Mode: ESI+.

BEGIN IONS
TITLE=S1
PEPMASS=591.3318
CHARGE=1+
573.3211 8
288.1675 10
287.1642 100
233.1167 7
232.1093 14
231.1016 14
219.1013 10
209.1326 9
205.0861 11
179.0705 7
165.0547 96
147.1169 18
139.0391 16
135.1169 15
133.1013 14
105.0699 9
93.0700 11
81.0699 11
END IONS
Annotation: Level 4: C36H47O7+. tR 6.0 min.
Annotated peaks: 573.3211 = C36H45O6+ loss of H2O | 287.1642 = C18H23O3+ | 233.1167 = C14H17O3+ | 232.1093 = C14H16O3+• | 231.1016 = C14H15O3+ | 219.1013 = C13H15O3+ | 209.1326 = C16H17+ | 205.0861 = C12H13O3+ | 179.0705 = C10H11O3+ | 165.0547 = C9H9O3+ | 147.1169 = C11H15+ | 139.0391 = C7H7O3+ | 135.1169 = C10H15+ | 133.1013 = C10H13+ | 105.0699 = C8H9+ | 93.0700 = C7H9+ | 81.0699 = C6H9+

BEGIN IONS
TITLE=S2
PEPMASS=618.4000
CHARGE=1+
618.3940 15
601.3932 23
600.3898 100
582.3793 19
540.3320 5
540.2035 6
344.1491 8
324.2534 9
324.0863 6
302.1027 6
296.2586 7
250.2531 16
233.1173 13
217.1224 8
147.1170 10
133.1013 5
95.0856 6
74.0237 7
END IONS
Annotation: Ion formula probably C35H56NO8+. Estimated probability 0.82. tR 6.4 min.
Annotated peaks: 618.3940 = C35H56NO8+ precursor | 600.3898 = C35H54NO7+ loss of H2O | 582.3793 = C35H52NO6+ loss of 2 H2O | 540.3320 = C32H46NO6+ loss of C3H10O2 | 344.1491 = C19H22NO5+ | 324.2534 = C19H34NO3+ | 324.0863 = C18H14NO5+ | 302.1027 = C16H16NO5+ | 296.2586 = C18H34NO2+ | 250.2531 = C17H32N+ | 233.1173 = C14H17O3+ | 217.1224 = C14H17O2+ | 147.1170 = C11H15+ | 133.1013 = C10H13+ | 95.0856 = C7H11+ | 74.0237 = C2H4NO2+

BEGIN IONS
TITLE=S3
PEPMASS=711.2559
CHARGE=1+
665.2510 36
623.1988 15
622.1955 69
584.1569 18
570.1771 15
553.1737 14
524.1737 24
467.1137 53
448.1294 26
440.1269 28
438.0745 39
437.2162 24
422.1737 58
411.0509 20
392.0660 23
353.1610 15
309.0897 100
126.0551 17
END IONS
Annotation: Level 4: C27H42N4O18 | [M+H]+. tR 4.6 min.
Annotated peaks: 665.2510 = C26H41N4O16+ loss of CH2O2 | 622.1955 = C23H34N4O16+• | 584.1569 = C20H30N3O17+ | 570.1771 = C20H32N3O16+ | 553.1737 = C17H33N2O18+ | 467.1137 = C16H23N2O14+ | 448.1294 = C14H26NO15+ | 440.1269 = C15H24N2O13+• | 438.0745 = C14H18N2O14+• | 437.2162 = C23H33O8+ | 411.0509 = C12H15N2O14+ | 353.1610 = C19H21N4O3+ | 309.0897 = C5H17N4O11+ | 126.0551 = C6H8NO2+

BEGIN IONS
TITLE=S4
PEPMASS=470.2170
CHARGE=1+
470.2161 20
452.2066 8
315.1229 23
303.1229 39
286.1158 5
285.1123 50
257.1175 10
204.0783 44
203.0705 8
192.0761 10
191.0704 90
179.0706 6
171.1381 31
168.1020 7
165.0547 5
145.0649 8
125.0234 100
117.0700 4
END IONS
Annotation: Level 4: C26H31NO7 | [M+H]+. tR 5.4 min.
Annotated peaks: 470.2161 = C26H32NO7+ precursor | 452.2066 = C26H30NO6+ loss of H2O | 315.1229 = C18H19O5+ | 303.1229 = C17H19O5+ | 285.1123 = C17H17O4+ | 257.1175 = C16H17O3+ | 204.0783 = C12H12O3+• | 203.0705 = C12H11O3+ | 191.0704 = C11H11O3+ | 179.0706 = C10H11O3+ | 171.1381 = C10H19O2+ | 168.1020 = C9H14NO2+ | 165.0547 = C9H9O3+ | 145.0649 = C10H9O+ | 125.0234 = C6H5O3+ | 117.0700 = C9H9+

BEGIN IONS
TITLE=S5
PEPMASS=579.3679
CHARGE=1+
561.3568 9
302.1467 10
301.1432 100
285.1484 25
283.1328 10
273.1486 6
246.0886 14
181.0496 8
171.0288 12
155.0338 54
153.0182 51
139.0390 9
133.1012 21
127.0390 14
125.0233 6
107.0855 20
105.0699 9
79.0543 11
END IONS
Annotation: Ion formula probably C36H51O6+. Estimated probability 0.79. tR 9.1 min.
Annotated peaks: 561.3568 = C36H49O5+ loss of H2O | 301.1432 = C18H21O4+ | 285.1484 = C18H21O3+ | 283.1328 = C18H19O3+ | 273.1486 = C17H21O3+ | 246.0886 = C14H14O4+• | 181.0496 = C9H9O4+ | 171.0288 = C7H7O5+ | 155.0338 = C7H7O4+ | 153.0182 = C7H5O4+ | 139.0390 = C7H7O3+ | 133.1012 = C10H13+ | 127.0390 = C6H7O3+ | 125.0233 = C6H5O3+ | 107.0855 = C8H11+ | 105.0699 = C8H9+ | 79.0543 = C6H7+

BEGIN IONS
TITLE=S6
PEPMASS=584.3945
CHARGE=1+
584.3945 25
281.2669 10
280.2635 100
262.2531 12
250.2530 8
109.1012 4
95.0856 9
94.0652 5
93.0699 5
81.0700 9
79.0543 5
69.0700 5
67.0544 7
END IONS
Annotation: The ion is C35H54NO6+. Estimated probability 0.98. tR 7.3 min.
Annotated peaks: 584.3945 = C35H54NO6+ precursor | 280.2635 = C18H34NO+ | 262.2531 = C18H32N+ | 250.2530 = C17H32N+ | 109.1012 = C8H13+ | 95.0856 = C7H11+ | 94.0652 = C6H8N+ | 93.0699 = C7H9+ | 81.0700 = C6H9+ | 79.0543 = C6H7+ | 69.0700 = C5H9+ | 67.0544 = C5H7+

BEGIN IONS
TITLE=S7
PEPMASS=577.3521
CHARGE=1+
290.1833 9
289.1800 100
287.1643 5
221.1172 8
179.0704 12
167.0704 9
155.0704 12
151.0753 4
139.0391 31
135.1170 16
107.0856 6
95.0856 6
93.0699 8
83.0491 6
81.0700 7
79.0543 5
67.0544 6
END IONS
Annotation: The ion is C36H49O6+. Class: Pyrans. Estimated probability 0.94. tR 7.0 min.
Annotated peaks: 289.1800 = C18H25O3+ | 287.1643 = C18H23O3+ | 221.1172 = C13H17O3+ | 179.0704 = C10H11O3+ | 167.0704 = C9H11O3+ | 155.0704 = C8H11O3+ | 151.0753 = C9H11O2+ | 139.0391 = C7H7O3+ | 135.1170 = C10H15+ | 107.0856 = C8H11+ | 95.0856 = C7H11+ | 93.0699 = C7H9+ | 83.0491 = C5H7O+ | 81.0700 = C6H9+ | 79.0543 = C6H7+ | 67.0544 = C5H7+

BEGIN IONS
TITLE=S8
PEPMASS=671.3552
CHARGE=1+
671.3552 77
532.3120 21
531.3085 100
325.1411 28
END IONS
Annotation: Not annotated. tR 7.8 min.

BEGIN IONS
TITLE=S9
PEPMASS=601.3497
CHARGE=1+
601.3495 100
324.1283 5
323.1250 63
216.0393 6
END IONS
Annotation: Ion C36H50NaO6+, likely [M+Na]+ of C36H50O6; structure open. Estimated probability 0.98. tR 9.1 min.
Annotated peaks: 601.3495 = C36H50NaO6+ precursor | 323.1250 = C18H20NaO4+

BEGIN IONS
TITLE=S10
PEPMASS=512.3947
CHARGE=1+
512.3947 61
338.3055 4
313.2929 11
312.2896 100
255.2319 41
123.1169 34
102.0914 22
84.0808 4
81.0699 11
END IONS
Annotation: Ion formula probably C29H54NO6+. Estimated probability 0.77. tR 6.8 min.
Annotated peaks: 512.3947 = C29H54NO6+ precursor | 338.3055 = C21H40NO2+ | 312.2896 = C19H38NO2+ | 255.2319 = C16H31O2+ | 123.1169 = C9H15+ | 102.0914 = C5H12NO+ | 84.0808 = C5H10N+ | 81.0699 = C6H9+

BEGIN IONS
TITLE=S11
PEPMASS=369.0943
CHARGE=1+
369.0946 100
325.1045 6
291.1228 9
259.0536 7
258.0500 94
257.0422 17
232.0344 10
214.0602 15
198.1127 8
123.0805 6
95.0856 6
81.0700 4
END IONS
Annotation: Ion C18H18NaO7+, likely [M+Na]+ of C18H18O7; structure open. Estimated probability 0.96. tR 4.5 min.
Annotated peaks: 369.0946 = C18H18NaO7+ precursor | 325.1045 = C17H18NaO5+ loss of CO2 | 258.0500 = C12H11NaO5+• | 257.0422 = C12H10NaO5+ | 232.0344 = C10H9NaO5+• | 214.0602 = C11H11NaO3+• | 123.0805 = C8H11O+ | 95.0856 = C7H11+ | 81.0700 = C6H9+

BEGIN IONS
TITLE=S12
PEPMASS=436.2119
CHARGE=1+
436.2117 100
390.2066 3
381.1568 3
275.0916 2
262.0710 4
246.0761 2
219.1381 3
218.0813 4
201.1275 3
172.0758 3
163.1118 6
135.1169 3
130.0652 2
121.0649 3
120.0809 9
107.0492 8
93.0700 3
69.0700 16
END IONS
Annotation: The ion is C26H30NO5+. Estimated probability 0.99. tR 6.3 min.
Annotated peaks: 436.2117 = C26H30NO5+ precursor | 390.2066 = C25H28NO3+ loss of CH2O2 | 381.1568 = C22H23NO5+• | 275.0916 = C15H15O5+ | 262.0710 = C13H12NO5+ | 246.0761 = C13H12NO4+ | 219.1381 = C14H19O2+ | 218.0813 = C12H12NO3+ | 201.1275 = C14H17O+ | 172.0758 = C11H10NO+ | 163.1118 = C11H15O+ | 135.1169 = C10H15+ | 130.0652 = C9H8N+ | 121.0649 = C8H9O+ | 120.0809 = C8H10N+ | 107.0492 = C7H7O+ | 93.0700 = C7H9+ | 69.0700 = C5H9+

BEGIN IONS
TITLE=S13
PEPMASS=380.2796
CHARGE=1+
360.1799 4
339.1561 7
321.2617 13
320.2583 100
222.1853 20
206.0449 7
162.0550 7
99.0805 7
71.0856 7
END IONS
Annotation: The ion is C22H38NO4+. Estimated probability 0.99. tR 6.5 min.
Annotated peaks: 320.2583 = C20H34NO2+ loss of C2H4O2 | 222.1853 = C14H24NO+ | 162.0550 = C9H8NO2+ | 99.0805 = C6H11O+ | 71.0856 = C5H11+

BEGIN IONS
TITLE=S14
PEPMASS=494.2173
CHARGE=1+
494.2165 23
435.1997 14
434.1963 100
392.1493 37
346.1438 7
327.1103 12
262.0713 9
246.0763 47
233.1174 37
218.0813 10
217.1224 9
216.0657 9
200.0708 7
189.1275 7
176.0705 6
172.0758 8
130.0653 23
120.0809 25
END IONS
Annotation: The ion is C28H32NO7+. Estimated probability 0.97. tR 5.7 min.
Annotated peaks: 494.2165 = C28H32NO7+ precursor | 434.1963 = C26H28NO5+ loss of C2H4O2 | 392.1493 = C23H22NO5+ | 346.1438 = C22H20NO3+ | 327.1103 = C18H17NO5+• | 262.0713 = C13H12NO5+ | 246.0763 = C13H12NO4+ | 233.1174 = C14H17O3+ | 218.0813 = C12H12NO3+ | 217.1224 = C14H17O2+ | 216.0657 = C12H10NO3+ | 200.0708 = C12H10NO2+ | 189.1275 = C13H17O+ | 176.0705 = C10H10NO2+ | 172.0758 = C11H10NO+ | 130.0653 = C9H8N+ | 120.0809 = C8H10N+

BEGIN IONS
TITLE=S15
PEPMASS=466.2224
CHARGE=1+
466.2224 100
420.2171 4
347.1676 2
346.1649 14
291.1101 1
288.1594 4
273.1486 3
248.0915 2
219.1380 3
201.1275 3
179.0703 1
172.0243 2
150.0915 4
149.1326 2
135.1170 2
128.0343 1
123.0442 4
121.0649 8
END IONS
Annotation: Ion C27H32NO6+, likely [M+H]+ of C27H31NO6; structure open. Estimated probability 0.84. tR 5.9 min.
Annotated peaks: 466.2224 = C27H32NO6+ precursor | 420.2171 = C26H30NO4+ loss of CH2O2 | 346.1649 = C19H24NO5+ | 288.1594 = C17H22NO3+ | 273.1486 = C17H21O3+ | 248.0915 = C13H14NO4+ | 219.1380 = C14H19O2+ | 201.1275 = C14H17O+ | 179.0703 = C10H11O3+ | 172.0243 = C6H6NO5+ | 150.0915 = C9H12NO+ | 149.1326 = C11H17+ | 135.1170 = C10H15+ | 128.0343 = C5H6NO3+ | 123.0442 = C7H7O2+ | 121.0649 = C8H9O+

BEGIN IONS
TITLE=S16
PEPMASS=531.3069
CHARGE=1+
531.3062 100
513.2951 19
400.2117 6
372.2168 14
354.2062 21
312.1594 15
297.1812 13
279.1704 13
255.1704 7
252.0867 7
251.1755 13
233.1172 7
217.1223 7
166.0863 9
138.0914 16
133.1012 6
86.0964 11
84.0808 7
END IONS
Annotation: Ion C29H43N2O7+, likely [M+H]+ of C29H42N2O7; structure open. Estimated probability 0.87. tR 5.1 min.
Annotated peaks: 531.3062 = C29H43N2O7+ precursor | 513.2951 = C29H41N2O6+ loss of H2O | 400.2117 = C23H30NO5+ | 372.2168 = C22H30NO4+ | 354.2062 = C22H28NO3+ | 312.1594 = C19H22NO3+ | 297.1812 = C15H25N2O4+ | 279.1704 = C15H23N2O3+ | 255.1704 = C13H23N2O3+ | 252.0867 = C12H14NO5+ | 251.1755 = C14H23N2O2+ | 233.1172 = C14H17O3+ | 217.1223 = C14H17O2+ | 166.0863 = C9H12NO2+ | 138.0914 = C8H12NO+ | 133.1012 = C10H13+ | 86.0964 = C5H12N+ | 84.0808 = C5H10N+

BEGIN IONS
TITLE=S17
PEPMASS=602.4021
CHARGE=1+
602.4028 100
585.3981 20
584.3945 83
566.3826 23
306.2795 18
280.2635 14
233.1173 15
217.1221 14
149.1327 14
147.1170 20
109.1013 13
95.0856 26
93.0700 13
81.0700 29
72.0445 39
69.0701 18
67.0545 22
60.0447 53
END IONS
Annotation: The ion is C35H56NO7+. Estimated probability 0.96. tR 7.8 min.
Annotated peaks: 602.4028 = C35H56NO7+ precursor | 584.3945 = C35H54NO6+ loss of H2O | 566.3826 = C35H52NO5+ loss of 2 H2O | 306.2795 = C20H36NO+ | 280.2635 = C18H34NO+ | 233.1173 = C14H17O3+ | 217.1221 = C14H17O2+ | 149.1327 = C11H17+ | 147.1170 = C11H15+ | 109.1013 = C8H13+ | 95.0856 = C7H11+ | 93.0700 = C7H9+ | 81.0700 = C6H9+ | 72.0445 = C3H6NO+ | 69.0701 = C5H9+ | 67.0545 = C5H7+ | 60.0447 = C2H6NO+

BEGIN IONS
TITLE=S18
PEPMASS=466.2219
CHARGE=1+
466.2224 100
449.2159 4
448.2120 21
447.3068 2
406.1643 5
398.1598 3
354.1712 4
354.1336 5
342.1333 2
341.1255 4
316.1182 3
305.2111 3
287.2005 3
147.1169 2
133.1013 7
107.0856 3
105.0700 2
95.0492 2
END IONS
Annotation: Precursor ion composition C27H32NO6+; no structure assigned. tR 5.1 min.
Annotated peaks: 466.2224 = C27H32NO6+ precursor | 448.2120 = C27H30NO5+ loss of H2O | 406.1643 = C24H24NO5+ loss of C3H8O | 398.1598 = C22H24NO6+ loss of C5H8 | 354.1712 = C21H24NO4+ | 354.1336 = C20H20NO5+ | 342.1333 = C19H20NO5+ | 341.1255 = C19H19NO5+• | 316.1182 = C17H18NO5+ | 287.2005 = C19H27O2+ | 147.1169 = C11H15+ | 133.1013 = C10H13+ | 107.0856 = C8H11+ | 105.0700 = C8H9+ | 95.0492 = C6H7O+

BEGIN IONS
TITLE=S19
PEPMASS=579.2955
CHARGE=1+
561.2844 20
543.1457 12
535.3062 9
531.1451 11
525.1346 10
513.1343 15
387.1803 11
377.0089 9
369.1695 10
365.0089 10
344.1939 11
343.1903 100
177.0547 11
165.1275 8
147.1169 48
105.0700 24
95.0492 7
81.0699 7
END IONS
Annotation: Ion formula probably C34H43O8+. Estimated probability 0.79. tR 4.5 min.
Annotated peaks: 561.2844 = C34H41O7+ loss of H2O | 535.3062 = C33H43O6+ loss of CO2 | 387.1803 = C22H27O6+ | 369.1695 = C22H25O5+ | 343.1903 = C21H27O4+ | 177.0547 = C10H9O3+ | 165.1275 = C11H17O+ | 147.1169 = C11H15+ | 105.0700 = C8H9+ | 95.0492 = C6H7O+ | 81.0699 = C6H9+

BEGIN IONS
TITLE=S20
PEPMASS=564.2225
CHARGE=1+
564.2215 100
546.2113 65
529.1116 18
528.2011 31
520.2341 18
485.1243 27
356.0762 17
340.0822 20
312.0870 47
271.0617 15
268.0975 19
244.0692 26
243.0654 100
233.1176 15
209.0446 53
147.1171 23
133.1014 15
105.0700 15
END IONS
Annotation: The ion is C31H34NO9+. Estimated probability 0.93. tR 5.0 min.
Annotated peaks: 564.2215 = C31H34NO9+ precursor | 546.2113 = C31H32NO8+ loss of H2O | 528.2011 = C31H30NO7+ loss of 2 H2O | 520.2341 = C30H34NO7+ loss of CO2 | 356.0762 = C18H14NO7+ | 340.0822 = C18H14NO6+ | 312.0870 = C17H14NO5+ | 268.0975 = C16H14NO3+ | 243.0654 = C14H11O4+ | 233.1176 = C14H17O3+ | 209.0446 = C10H9O5+ | 147.1171 = C11H15+ | 133.1014 = C10H13+ | 105.0700 = C8H9+

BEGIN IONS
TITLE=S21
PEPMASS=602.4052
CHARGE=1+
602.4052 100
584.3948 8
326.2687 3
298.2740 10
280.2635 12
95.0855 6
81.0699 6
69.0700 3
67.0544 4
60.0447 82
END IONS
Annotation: Ion formula probably C35H56NO7+. Estimated probability 0.81. tR 7.0 min.
Annotated peaks: 602.4052 = C35H56NO7+ precursor | 584.3948 = C35H54NO6+ loss of H2O | 326.2687 = C19H36NO3+ | 298.2740 = C18H36NO2+ | 280.2635 = C18H34NO+ | 95.0855 = C7H11+ | 81.0699 = C6H9+ | 69.0700 = C5H9+ | 67.0544 = C5H7+ | 60.0447 = C2H6NO+

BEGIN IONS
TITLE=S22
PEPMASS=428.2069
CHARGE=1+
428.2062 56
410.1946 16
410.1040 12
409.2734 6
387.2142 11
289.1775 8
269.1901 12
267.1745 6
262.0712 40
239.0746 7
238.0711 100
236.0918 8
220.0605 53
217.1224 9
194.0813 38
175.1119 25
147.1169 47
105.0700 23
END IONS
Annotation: Ion C24H30NO6+, likely [M+H]+ of C24H29NO6; structure open. Estimated probability 0.84. tR 5.3 min.
Annotated peaks: 428.2062 = C24H30NO6+ precursor | 269.1901 = C19H25O+ | 267.1745 = C19H23O+ | 262.0712 = C13H12NO5+ | 238.0711 = C11H12NO5+ | 236.0918 = C12H14NO4+ | 220.0605 = C11H10NO4+ | 217.1224 = C14H17O2+ | 194.0813 = C10H12NO3+ | 175.1119 = C12H15O+ | 147.1169 = C11H15+ | 105.0700 = C8H9+

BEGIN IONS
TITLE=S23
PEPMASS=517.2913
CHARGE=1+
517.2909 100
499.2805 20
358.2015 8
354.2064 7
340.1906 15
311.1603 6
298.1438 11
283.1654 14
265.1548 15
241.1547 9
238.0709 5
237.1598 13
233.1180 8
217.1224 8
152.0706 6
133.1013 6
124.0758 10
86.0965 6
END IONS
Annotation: Ion C28H41N2O7+, likely [M+H]+ of C28H40N2O7; structure open. Estimated probability 0.79. tR 4.9 min.
Annotated peaks: 517.2909 = C28H41N2O7+ precursor | 499.2805 = C28H39N2O6+ loss of H2O | 358.2015 = C21H28NO4+ | 354.2064 = C22H28NO3+ | 340.1906 = C21H26NO3+ | 311.1603 = C15H23N2O5+ | 298.1438 = C18H20NO3+ | 283.1654 = C14H23N2O4+ | 265.1548 = C14H21N2O3+ | 241.1547 = C12H21N2O3+ | 238.0709 = C11H12NO5+ | 237.1598 = C13H21N2O2+ | 233.1180 = C14H17O3+ | 217.1224 = C14H17O2+ | 152.0706 = C8H10NO2+ | 133.1013 = C10H13+ | 124.0758 = C7H10NO+ | 86.0965 = C5H12N+

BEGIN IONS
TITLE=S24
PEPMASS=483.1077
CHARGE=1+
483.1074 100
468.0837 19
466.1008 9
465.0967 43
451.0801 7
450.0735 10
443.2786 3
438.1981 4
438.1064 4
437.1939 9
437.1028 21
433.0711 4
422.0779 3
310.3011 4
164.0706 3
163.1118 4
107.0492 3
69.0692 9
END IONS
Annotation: Ion C28H19O8+, likely [M+H]+ of C28H18O8; structure open. Estimated probability 0.95. tR 6.4 min.
Annotated peaks: 483.1074 = C28H19O8+ precursor | 468.0837 = C27H16O8+• | 465.0967 = C28H17O7+ loss of H2O | 451.0801 = C27H15O7+ loss of CH4O | 450.0735 = C27H14O7+• | 437.1028 = C27H17O6+ loss of CH2O2 | 107.0492 = C7H7O+

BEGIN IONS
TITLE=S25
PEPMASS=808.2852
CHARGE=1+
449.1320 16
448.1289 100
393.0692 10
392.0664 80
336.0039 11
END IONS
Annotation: No annotation. tR 5.1 min.

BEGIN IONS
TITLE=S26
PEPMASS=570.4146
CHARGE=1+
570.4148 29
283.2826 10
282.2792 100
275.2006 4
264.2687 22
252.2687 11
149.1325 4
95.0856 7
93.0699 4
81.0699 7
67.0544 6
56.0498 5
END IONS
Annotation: The ion is C35H56NO5+. Estimated probability 0.94. tR 9.2 min.
Annotated peaks: 570.4148 = C35H56NO5+ precursor | 282.2792 = C18H36NO+ | 275.2006 = C18H27O2+ | 264.2687 = C18H34N+ | 252.2687 = C17H34N+ | 149.1325 = C11H17+ | 95.0856 = C7H11+ | 93.0699 = C7H9+ | 81.0699 = C6H9+ | 67.0544 = C5H7+ | 56.0498 = C3H6N+

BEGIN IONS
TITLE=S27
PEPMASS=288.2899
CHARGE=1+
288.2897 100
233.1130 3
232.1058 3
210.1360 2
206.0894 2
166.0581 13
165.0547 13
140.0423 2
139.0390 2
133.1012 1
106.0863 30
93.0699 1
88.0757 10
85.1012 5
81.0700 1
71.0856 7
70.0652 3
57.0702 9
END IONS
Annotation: The ion is C17H38NO2+. Estimated probability 0.91. tR 5.3 min.
Annotated peaks: 288.2897 = C17H38NO2+ precursor | 106.0863 = C4H12NO2+ | 93.0699 = C7H9+ | 88.0757 = C4H10NO+ | 85.1012 = C6H13+ | 81.0700 = C6H9+ | 71.0856 = C5H11+ | 70.0652 = C4H8N+ | 57.0702 = C4H9+
Chance of each structure for C17H34O2 [M+NH4]+: Methyl hexadecanoate, CCCCCCCCCCCCCCCC(=O)OC, p=0.30 | FA 17:0, CCCCCCCCCCCCCCCCC(=O)O, p=0.10 | something else, p=0.60

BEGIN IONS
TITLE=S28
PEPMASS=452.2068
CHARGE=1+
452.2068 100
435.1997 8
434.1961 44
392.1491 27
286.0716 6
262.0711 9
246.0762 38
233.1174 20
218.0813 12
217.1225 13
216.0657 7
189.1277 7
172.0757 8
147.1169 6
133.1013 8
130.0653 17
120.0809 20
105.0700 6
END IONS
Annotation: The ion is C26H30NO6+. Estimated probability 0.97. tR 4.7 min.
Annotated peaks: 452.2068 = C26H30NO6+ precursor | 434.1961 = C26H28NO5+ loss of H2O | 392.1491 = C23H22NO5+ loss of C3H8O | 286.0716 = C15H12NO5+ | 262.0711 = C13H12NO5+ | 246.0762 = C13H12NO4+ | 233.1174 = C14H17O3+ | 218.0813 = C12H12NO3+ | 217.1225 = C14H17O2+ | 216.0657 = C12H10NO3+ | 189.1277 = C13H17O+ | 172.0757 = C11H10NO+ | 147.1169 = C11H15+ | 133.1013 = C10H13+ | 130.0653 = C9H8N+ | 120.0809 = C8H10N+ | 105.0700 = C8H9+

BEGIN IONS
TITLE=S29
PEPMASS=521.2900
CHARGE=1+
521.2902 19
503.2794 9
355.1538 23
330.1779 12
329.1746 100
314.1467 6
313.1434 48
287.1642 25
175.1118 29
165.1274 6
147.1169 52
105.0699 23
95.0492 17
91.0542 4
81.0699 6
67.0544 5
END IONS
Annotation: Ion formula probably C32H41O6+. Estimated probability 0.79. tR 4.9 min.
Annotated peaks: 521.2902 = C32H41O6+ precursor | 503.2794 = C32H39O5+ loss of H2O | 355.1538 = C21H23O5+ | 329.1746 = C20H25O4+ | 313.1434 = C19H21O4+ | 287.1642 = C18H23O3+ | 175.1118 = C12H15O+ | 165.1274 = C11H17O+ | 147.1169 = C11H15+ | 105.0699 = C8H9+ | 95.0492 = C6H7O+ | 91.0542 = C7H7+ | 81.0699 = C6H9+ | 67.0544 = C5H7+

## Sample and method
Sample origin: Alternaria
MS platform: Q Exactive
Run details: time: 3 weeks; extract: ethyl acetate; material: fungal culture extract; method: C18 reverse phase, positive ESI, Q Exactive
Title: Chemical and Genetic Fungal Diversity
